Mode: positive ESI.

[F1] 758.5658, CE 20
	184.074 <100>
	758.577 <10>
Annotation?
Fragments are those of a phosphatidylcholine. Mass fits PC 34:2, C42H80NO8P, as [M+H]+. RT 5.0 min.

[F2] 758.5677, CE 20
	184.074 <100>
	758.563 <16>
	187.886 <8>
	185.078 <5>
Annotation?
PC 34:2, C42H80NO8P, [M+H]+; phosphatidylcholine by its class-specific fragments. RT 5.1 min.

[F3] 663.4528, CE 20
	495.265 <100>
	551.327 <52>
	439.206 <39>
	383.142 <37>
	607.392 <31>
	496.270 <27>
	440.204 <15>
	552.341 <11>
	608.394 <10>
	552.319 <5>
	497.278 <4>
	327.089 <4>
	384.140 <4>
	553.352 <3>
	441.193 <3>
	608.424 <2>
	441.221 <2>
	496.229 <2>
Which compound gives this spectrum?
[M+H]+ of Tris(2,4-di-tert-butylphenyl)phosphate (C42H63O4P); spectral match. CC(C)(C)c1ccc(OP(=O)(Oc2ccc(C(C)(C)C)cc2C(C)(C)C)Oc2ccc(C(C)(C)C)cc2C(C)(C)C)c(C(C)(C)C)c1. Belongs to Organic acids and derivatives / Organic phosphoric acids and derivatives. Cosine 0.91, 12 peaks. RT 5.1 min.
Peak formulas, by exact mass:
  383.142: C22H24O4P+
  439.206: C26H32O4P+
  495.265: C30H40O4P+
  497.278: C30H42O4P+
  551.327: C34H48O4P+
  607.392: C38H56O4P+ loss of C4H8

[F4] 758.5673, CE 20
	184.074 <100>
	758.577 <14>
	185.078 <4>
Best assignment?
Likely formula C42H80NO8P ([M+H]+, ion C42H81NO8P+). Class: Glycerophospholipids. Estimated probability 0.93. RT 5.0 min.

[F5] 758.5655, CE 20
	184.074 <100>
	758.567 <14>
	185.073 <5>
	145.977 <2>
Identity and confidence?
Likely formula C42H80NO8P ([M+H]+, ion C42H81NO8P+). Class: Glycerophospholipids. Estimated probability 0.93. RT 5.0 min.

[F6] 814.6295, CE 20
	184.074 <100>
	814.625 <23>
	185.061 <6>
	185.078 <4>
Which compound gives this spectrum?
Likely formula C46H88NO8P ([M+H]+, ion C46H89NO8P+). Class: Glycerophospholipids. Estimated probability 0.99. RT 5.1 min.
Peak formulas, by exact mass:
  185.061: C12H9O2+
  814.625: precursor

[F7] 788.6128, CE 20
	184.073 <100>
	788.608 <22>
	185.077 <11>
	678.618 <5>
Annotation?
[M+H]+ of PC 36:1, C44H86NO8P (rule-based lipid annotation). RT 5.0 min.
Peak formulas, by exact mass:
  184.073: C5H15NO4P+
  788.608: precursor

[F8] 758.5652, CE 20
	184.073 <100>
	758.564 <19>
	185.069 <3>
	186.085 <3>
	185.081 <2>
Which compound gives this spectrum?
Fragments are those of a phosphatidylcholine. Mass fits PC 34:2, C42H80NO8P, as [M+H]+. Only the total of carbons and double bonds is known. RT 4.9 min.
Peak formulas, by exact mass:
  184.073: C5H15NO4P+
  758.564: precursor

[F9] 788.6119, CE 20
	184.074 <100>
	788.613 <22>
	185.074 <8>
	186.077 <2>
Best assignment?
PC 36:1, C44H86NO8P, [M+H]+; phosphatidylcholine by its class-specific fragments. RT 5.1 min.
Peak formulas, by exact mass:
  184.074: C5H15NO4P+
  788.613: precursor

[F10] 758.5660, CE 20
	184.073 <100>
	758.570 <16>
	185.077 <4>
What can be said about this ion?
Likely formula C42H80NO8P ([M+H]+, ion C42H81NO8P+). Class: Glycerophospholipids. Estimated probability 0.92. RT 5.0 min.
Peak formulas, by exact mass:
  184.073: C5H15NO4P+
  758.570: precursor

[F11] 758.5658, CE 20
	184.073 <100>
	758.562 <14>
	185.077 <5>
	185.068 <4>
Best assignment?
PC 34:2, C42H80NO8P, [M+H]+; phosphatidylcholine by its class-specific fragments. RT 4.9 min.
Peak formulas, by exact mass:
  184.073: C5H15NO4P+
  758.562: precursor

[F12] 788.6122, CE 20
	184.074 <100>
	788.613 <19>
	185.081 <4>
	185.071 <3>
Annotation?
[M+H]+ of PC 36:1, C44H86NO8P (rule-based lipid annotation). RT 5.0 min.
Peak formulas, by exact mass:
  184.074: C5H15NO4P+
  788.613: precursor

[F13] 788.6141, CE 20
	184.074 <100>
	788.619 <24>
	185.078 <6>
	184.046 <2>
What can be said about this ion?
phosphatidylcholine; PC 36:1; C44H86NO8P; [M+H]+. RT 5.0 min.

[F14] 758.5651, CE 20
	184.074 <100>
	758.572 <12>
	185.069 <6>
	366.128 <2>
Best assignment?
Fragments are those of a phosphatidylcholine. Mass fits PC 34:2, C42H80NO8P, as [M+H]+. RT 5.1 min.
Peak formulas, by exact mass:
  184.074: C5H15NO4P+
  758.572: precursor

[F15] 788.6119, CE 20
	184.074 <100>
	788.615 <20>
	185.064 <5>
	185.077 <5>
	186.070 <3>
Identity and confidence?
Level 3: PC 36:1 | C44H86NO8P | [M+H]+. RT 5.1 min.

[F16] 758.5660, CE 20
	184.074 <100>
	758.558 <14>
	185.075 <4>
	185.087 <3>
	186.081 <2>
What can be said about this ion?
PC 34:2, C42H80NO8P, [M+H]+; phosphatidylcholine by its class-specific fragments. Only the total of carbons and double bonds is known. RT 5.0 min.

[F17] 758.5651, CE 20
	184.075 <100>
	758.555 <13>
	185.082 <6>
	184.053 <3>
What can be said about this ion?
Fragments are those of a phosphatidylcholine. Mass fits PC 34:2, C42H80NO8P, as [M+H]+. RT 5.1 min.
Peak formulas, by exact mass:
  185.082: C9H13O4+

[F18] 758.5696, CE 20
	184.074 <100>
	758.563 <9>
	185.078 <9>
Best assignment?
Likely formula C42H80NO8P ([M+H]+, ion C42H81NO8P+). Class: Glycerophospholipids. Estimated probability 0.91. RT 5.0 min.
Peak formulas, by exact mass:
  184.074: C5H15NO4P+
  758.563: precursor

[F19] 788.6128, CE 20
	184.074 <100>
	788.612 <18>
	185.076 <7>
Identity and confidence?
Level 3: PC 36:1 | C44H86NO8P | [M+H]+. Sum composition; the individual chains are not resolved. RT 5.0 min.

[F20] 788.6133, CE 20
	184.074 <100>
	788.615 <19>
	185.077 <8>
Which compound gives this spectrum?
[M+H]+ of PC 36:1, C44H86NO8P (rule-based lipid annotation). RT 5.0 min.
Peak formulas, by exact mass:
  184.074: C5H15NO4P+
  788.615: precursor

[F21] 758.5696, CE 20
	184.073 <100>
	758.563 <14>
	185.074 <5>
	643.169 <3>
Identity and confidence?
Level 3: PC 34:2 | C42H80NO8P | [M+H]+. RT 5.0 min.
Peak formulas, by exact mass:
  184.073: C5H15NO4P+
  758.563: precursor

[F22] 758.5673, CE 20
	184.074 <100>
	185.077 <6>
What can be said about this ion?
Fragments are those of a phosphatidylcholine. Mass fits PC 34:2, C42H80NO8P, as [M+H]+. RT 5.0 min.

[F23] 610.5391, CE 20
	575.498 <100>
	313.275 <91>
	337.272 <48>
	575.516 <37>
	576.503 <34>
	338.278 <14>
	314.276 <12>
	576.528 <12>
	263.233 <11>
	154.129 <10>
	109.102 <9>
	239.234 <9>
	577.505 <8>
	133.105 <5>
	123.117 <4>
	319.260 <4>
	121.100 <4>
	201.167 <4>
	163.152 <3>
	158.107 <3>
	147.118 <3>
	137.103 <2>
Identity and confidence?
Composition C37H72NO5+; not identified further. Class: Glycerolipids. Estimated probability 1.00. RT 5.1 min.
Peak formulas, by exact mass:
  109.102: C8H13+
  123.117: C9H15+
  313.275: C19H37O3+
  319.260: C21H35O2+
  337.272: C21H37O3+
  575.498: C37H67O4+ loss of H2O + NH3

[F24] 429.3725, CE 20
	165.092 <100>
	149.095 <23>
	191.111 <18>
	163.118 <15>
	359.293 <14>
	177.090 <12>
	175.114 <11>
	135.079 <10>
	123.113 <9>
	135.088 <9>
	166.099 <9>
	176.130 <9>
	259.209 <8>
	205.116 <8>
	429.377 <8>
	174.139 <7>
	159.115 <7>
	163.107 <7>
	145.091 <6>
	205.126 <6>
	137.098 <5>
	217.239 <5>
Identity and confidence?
Composition C29H49O2+; not identified further. Estimated probability 0.93. RT 5.0 min.
Peak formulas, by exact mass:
  149.095: C10H13O+
  165.092: C10H13O2+
  177.090: C11H13O2+
  359.293: C24H39O2+ loss of C5H10
  429.377: precursor

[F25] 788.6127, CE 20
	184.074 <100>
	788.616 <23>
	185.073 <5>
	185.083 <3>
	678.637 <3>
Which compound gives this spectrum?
phosphatidylcholine; PC 36:1; C44H86NO8P; [M+H]+. RT 5.0 min.

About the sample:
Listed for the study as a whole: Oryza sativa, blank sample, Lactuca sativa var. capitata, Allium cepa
Mass spectrometer: Waters Xevo G2 Q-Tof
Sample metadata: growth med: soil (promix and vermiculite); organism: Arachis hypogaea; tissue: leaf, stem
Project: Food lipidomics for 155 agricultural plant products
